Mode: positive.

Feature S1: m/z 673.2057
intense: 137.0599 [C8H9O2+], 161.0598 [C10H9O2+], 184.0495 [C10H9NaO2+•], 291.1012 [C19H15O3+], 323.1276 [C20H19O4+], 345.1100 [C20H18NaO4+] | moderate: 81.0702 [C6H9+], 147.0441 [C9H7O2+], 199.0756 [C13H11O2+], 231.0809 [C17H11O+], 259.0750 [C18H11O2+], 260.0830 [C18H12O2+•], 263.1060 [C18H15O2+], 292.1050, 313.2728, 324.1370 [C20H20O4+•], 346.1125, 509.1568 [C29H26NaO7+], 575.5050 | faint: 95.0857 [C7H11+], 314.2764, 576.5087
Annotation?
Likely formula C38H34O10 ([M+Na]+, ion C38H34NaO10+). Retention time: 5.0 min.
Candidates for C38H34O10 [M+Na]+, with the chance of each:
- COc1cc(C2Oc3c(OC)cc(C=CCOC(=O)C=Cc4ccc(O)cc4)cc3C2COC(=O)C=Cc2ccc(O)cc2)ccc1O (in silico) (11%)
- COc1cc(C2Oc3c(ccc(C=CCOC(=O)C=Cc4ccc(O)cc4)c3OC)C2COC(=O)C=Cc2ccc(O)cc2)ccc1O (in silico) (3%)
- other (86%)

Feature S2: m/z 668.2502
intense: 137.0598 [C8H9O2+], 161.0598 [C10H9O2+], 291.1012 [C19H15O3+], 323.1277 [C20H19O4+] | moderate: 147.0441 [C9H7O2+], 199.0755 [C13H11O2+], 259.0750 [C18H11O2+], 260.0822, 292.1053, 324.1313 | faint: 105.0710, 133.0665, 138.0635, 162.0630, 200.0817, 203.0878, 231.0809 [C17H11O+], 232.0893, 263.1068 [C18H15O2+], 276.0775, 293.1125, 447.3560
Best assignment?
Likely formula C38H34O10 ([M+NH4]+, ion C38H38NO10+). Retention time: 5.0 min.
Candidates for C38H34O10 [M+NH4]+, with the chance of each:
- COc1cc(C2Oc3c(OC)cc(C=CCOC(=O)C=Cc4ccc(O)cc4)cc3C2COC(=O)C=Cc2ccc(O)cc2)ccc1O (in silico) (16%)
- COc1cc(C2Oc3c(ccc(C=CCOC(=O)C=Cc4ccc(O)cc4)c3OC)C2COC(=O)C=Cc2ccc(O)cc2)ccc1O (in silico) (3%)
- other (81%)

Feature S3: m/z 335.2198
intense: 335.2193 [precursor] | moderate: 81.0701 [C6H9+] | faint: 79.0548 [C6H7+], 83.0863 [C6H11+], 91.0546 [C7H7+], 93.0708 [C7H9+], 95.0856 [C7H11+], 97.1021 [C7H13+], 98.9850, 102.0924, 105.0709 [C8H9+], 107.0866 [C8H11+], 109.1013 [C8H13+], 119.0867, 121.1023, 123.0809 [C8H11O+], 123.1168 [C9H15+], 133.1022 [C10H13+], 135.1183, 147.1178 [C11H15+], 163.1501, 283.2672
Identity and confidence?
Ion formula C18H32NaO4+; adduct and structure open. Another ion of the same compound would help confirm this. Retention time: 5.0 min.

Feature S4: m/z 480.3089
intense: 339.2896 [C21H39O3+] | moderate: 83.0857 [C6H11+], 95.0855 [C7H11+], 340.2932 | faint: 81.0701 [C6H9+], 93.0709, 97.1021 [C7H13+], 107.0866, 109.1025, 121.1013 [C9H13+], 135.1169 [C10H15+], 141.0177, 149.1343, 265.2577, 308.2998, 312.1104, 339.2508, 341.3026
Annotation?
LPE 18:1, C23H46NO7P, [M+H]+; lysophosphatidylethanolamine by its class-specific fragments. Double-bond position and branching are not determined. Retention time: 5.1 min.

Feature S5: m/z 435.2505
intense: 81.0701 [C6H9+], 95.0856 [C7H11+], 98.9842 [H4O4P+], 155.0105 [C3H8O5P+], 263.2370 [C18H31O+], 337.2735 [C21H37O3+] | moderate: 83.0857 [C6H11+], 93.0700 [C7H9+], 107.0855 [C8H11+], 109.1013 [C8H13+], 119.0858 [C9H11+], 121.1012 [C9H13+], 123.1169 [C9H15+], 133.1030, 135.1170 [C10H15+], 147.1169 [C11H15+], 245.2264 [C18H29+], 264.2444, 338.2766 | faint: 97.1013 [C7H13+], 161.1327 [C12H17+], 173.0236
Annotation?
Likely formula C21H39O7P ([M+H]+, ion C21H40O7P+). Likely class: Glycerophospholipids. Retention time: 5.2 min.

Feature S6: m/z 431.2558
intense: 112.9999 [CH6O4P+], 169.0262 [C4H10O5P+] | moderate: 119.0856 [C9H11+] | faint: 81.0701 [C6H9+], 95.0856 [C7H11+], 107.0855, 109.1013, 121.1012, 170.0295, 245.2261, 263.2367 [C18H31O+]
What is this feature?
Ion formula C22H40O6P+; adduct and structure open. Another ion of the same compound would help confirm this. Retention time: 5.3 min.

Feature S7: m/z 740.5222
intense: 81.0701 [C6H9+], 95.0856 [C7H11+], 306.2785 [C20H36NO+], 599.5035 [C39H67O4+], 600.5066 | moderate: 79.0545 [C6H7+], 83.0858 [C6H11+], 93.0700 [C7H9+], 107.0856 [C8H11+], 109.1013 [C8H13+], 121.1013 [C9H13+], 123.1169 [C9H15+], 337.2735 [C21H37O3+], 601.5168 | faint: 91.0543 [C7H7+], 97.1014 [C7H13+], 133.1012 [C10H13+], 135.1168 [C10H15+], 164.0083, 184.0735 [C5H15NO4P+], 307.2819, 308.2942 [C20H38NO+]
Which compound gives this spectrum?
Ion formula C41H75NO8P+; adduct and structure open. Retention time: 5.3 min.

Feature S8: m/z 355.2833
intense: 355.2823 [precursor] | moderate: 81.0701 [C6H9+], 95.0856 [C7H11+], 109.1013 [C8H13+], 245.2263 [C18H29+], 263.2367 [C18H31O+] | faint: 83.0857 [C6H11+], 93.0701 [C7H9+], 97.1013 [C7H13+], 107.0855 [C8H11+], 121.1012 [C9H13+], 123.1169 [C9H15+], 133.1011 [C10H13+], 135.1170 [C10H15+], 137.1326 [C10H17+], 147.1168 [C11H15+], 149.1325 [C11H17+], 161.1328 [C12H17+], 163.1482 [C12H19+], 175.1481 [C13H19+], 246.2301, 337.2737 [C21H37O3+]
What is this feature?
MG 18:2, C21H38O4, [M+H]+ (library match). Retention time: 5.5 min.

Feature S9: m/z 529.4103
intense: 81.0701 [C6H9+], 83.0857 [C6H11+], 85.1012 [C6H13+], 95.0856 [C7H11+], 97.1013 [C7H13+], 109.1013 [C8H13+], 121.1013 [C9H13+], 123.1170 [C9H15+], 135.1168 [C10H15+], 149.1330 [C11H17+], 363.3261 [C24H43O2+], 399.3470 [C24H47O4+], 437.3629 [C27H49O4+], 455.3730 [C27H51O5+], 529.4094 [precursor] | moderate: 93.0699 [C7H9+], 107.0857 [C8H11+], 111.1169 [C8H15+], 345.3149, 400.3495, 447.3464 [C28H47O4+], 511.3994 [C30H55O6+]
Annotation?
Ion formula probably C30H57O7+. Retention time: 5.6 min.

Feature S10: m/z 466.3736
intense: 89.0598, 133.0860, 239.1489 [C10H23O6+] | moderate: 85.1021 [C6H13+], 177.1126, 209.1174 [C12H17O3+], 237.1119, 293.1793, 421.3531 [C23H49O6+], 422.3569 | faint: 81.0707, 90.0636, 95.0858 [C7H11+], 97.1022, 134.0904, 151.0984, 195.1246, 239.1263, 240.1556, 267.1461, 423.3183, 447.3553
Identity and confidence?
Likely formula C24H48O7 ([M+NH4]+, ion C24H52NO7+). Retention time: 5.7 min.

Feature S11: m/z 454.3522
intense: 177.1638 [C13H21+], 259.2418 [C19H31+] | moderate: 135.1169 [C10H15+], 189.1639 [C14H21+], 260.2450 | faint: 81.0708, 83.0864, 89.0599, 95.0866, 97.1022, 109.1012 [C8H13+], 121.1026, 123.1182, 125.1325 [C9H17+], 133.0858, 149.1344, 163.1505, 178.1671, 203.1824, 259.2033, 331.2636, 447.3548
Best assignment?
Likely formula C26H44O5 ([M+NH4]+, ion C26H48NO5+). Retention time: 5.7 min.
Candidates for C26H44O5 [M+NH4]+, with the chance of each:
- CC(C)C1=CC2CCC3C(C)(C(=O)OCCOCCOCCO)CCCC3(C)C2CC1 (in silico) (12%)
- other (88%)

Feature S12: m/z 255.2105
intense: 255.2106 [precursor] | moderate: 145.1012 [C11H13+], 147.1169 [C11H15+], 159.1170 [C12H15+], 161.1326 [C12H17+], 173.1326 [C13H17+] | faint: 81.0701 [C6H9+], 83.0859 [C6H11+], 93.0700 [C7H9+], 95.0856 [C7H11+], 105.0699 [C8H9+], 107.0854 [C8H11+], 109.1013 [C8H13+], 119.0869, 121.1012 [C9H13+], 131.0854 [C10H11+], 133.1012 [C10H13+], 135.1169 [C10H15+], 148.1219, 160.1205, 174.1384, 199.1512
Identity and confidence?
Ion formula C19H27+; adduct and structure open. Retention time: 5.8 min.
Candidates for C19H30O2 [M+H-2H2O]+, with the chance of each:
- CC12C=CCC1C1C(O)CC3CC(O)CCC3(C)C1CC2 (10%)
- other (90%)

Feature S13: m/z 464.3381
intense: 191.1070 [C12H15O2+], 232.1331 [C14H18NO2+], 250.1437 [C14H20NO3+], 464.3367 [precursor] | moderate: 89.0600, 133.0860, 149.0981, 190.1227 [C12H16NO+], 239.1522 [C13H21NO3+•], 251.1474, 278.1380 [C15H20NO4+], 306.2057 [C18H28NO3+], 352.2177 | faint: 85.1020, 145.1028, 163.1138, 192.1124, 208.1351, 209.1207, 250.1202, 279.1458, 296.1514
Annotation?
Ion formula C27H46NO5+; adduct and structure open. Retention time: 5.8 min.

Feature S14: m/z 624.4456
intense: 177.0547 [C10H9O3+] | moderate: 145.0286 [C9H5O2+], 178.0581 | faint: 87.0448, 89.0598, 103.0398, 117.0350, 133.0876, 238.1093, 279.1354, 311.2960, 335.1997 [C23H27O2+], 447.3553, 589.4166
What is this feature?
Likely formula C35H58O8 ([M+NH4]+, ion C35H62NO8+). Retention time: 5.9 min.
Candidates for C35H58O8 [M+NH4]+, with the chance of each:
- COc1cc(C=CC(=O)OCC(O)COC(=O)CCCCCCCCCCCCCCCCCCCCCO)ccc1O (in silico) (11%)
- COc1cc(C=CC(=O)OCCCCCCCCCCCCCCCCCCCCCC(=O)OCC(O)CO)ccc1O (in silico) (5%)
- other (84%)

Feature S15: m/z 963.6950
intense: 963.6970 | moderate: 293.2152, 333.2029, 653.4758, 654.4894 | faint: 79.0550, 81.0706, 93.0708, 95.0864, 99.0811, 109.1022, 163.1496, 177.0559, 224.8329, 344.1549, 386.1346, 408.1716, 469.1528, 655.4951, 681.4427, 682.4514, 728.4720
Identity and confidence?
Not annotated. Retention time: 6.3 min.

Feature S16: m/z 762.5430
intense: 101.0710, 117.0911 [C6H13O2+], 184.0733 [C5H15NO4P+], 762.5488 [precursor] | moderate: 80.0553, 81.0707 [C6H9+], 87.0450 [C4H7O2+], 89.0606, 102.0688, 115.0767, 120.9676 [C2H2O4P+], 124.0806, 133.0878, 134.9833 [C3H4O4P+], 146.0955 [C10H12N+], 168.1092, 175.1355 [C12H17N+•], 185.0793, 190.1226 [C12H16NO+], 337.2784, 575.4998, 651.5482
What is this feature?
[M+H]+ of PC O-36:7, C44H76NO7P (rule-based lipid annotation). Retention time: 6.4 min.

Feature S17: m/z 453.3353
intense: 187.0367 [C9H8NaO3+], 453.3349 [precursor] | faint: 89.0604, 133.0882, 188.0429, 213.0792, 322.7637
Annotation?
Ion formula C28H46NaO3+; adduct and structure open. Another ion of the same compound would help confirm this. Retention time: 6.6 min.

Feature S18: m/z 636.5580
intense: 81.0701 [C6H9+], 95.0856 [C7H11+], 337.2742 [C21H37O3+], 339.2891 [C21H39O3+], 601.5189 [C39H69O4+] | moderate: 83.0865 [C6H11+], 93.0707 [C7H9+], 97.1022 [C7H13+], 109.1022 [C8H13+], 121.1020 [C9H13+], 123.1175 [C9H15+], 135.1180, 310.3150, 338.2829, 340.2994 [C24H38N+], 602.5331 | faint: 107.0865 [C8H11+], 133.1024, 146.0960, 147.1183, 149.1342, 593.6072
Identity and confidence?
Ion formula C39H74NO5+; adduct and structure open. Retention time: 6.9 min.

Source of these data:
Sample origin: Zea mays
Instrument: Q-Exactive
Preparation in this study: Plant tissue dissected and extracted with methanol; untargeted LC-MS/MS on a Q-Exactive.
Material: corn plant tissue
Extract: methanol
Treatment: untreated control
Data set: Corn-Bacillus Interaction V
Accession: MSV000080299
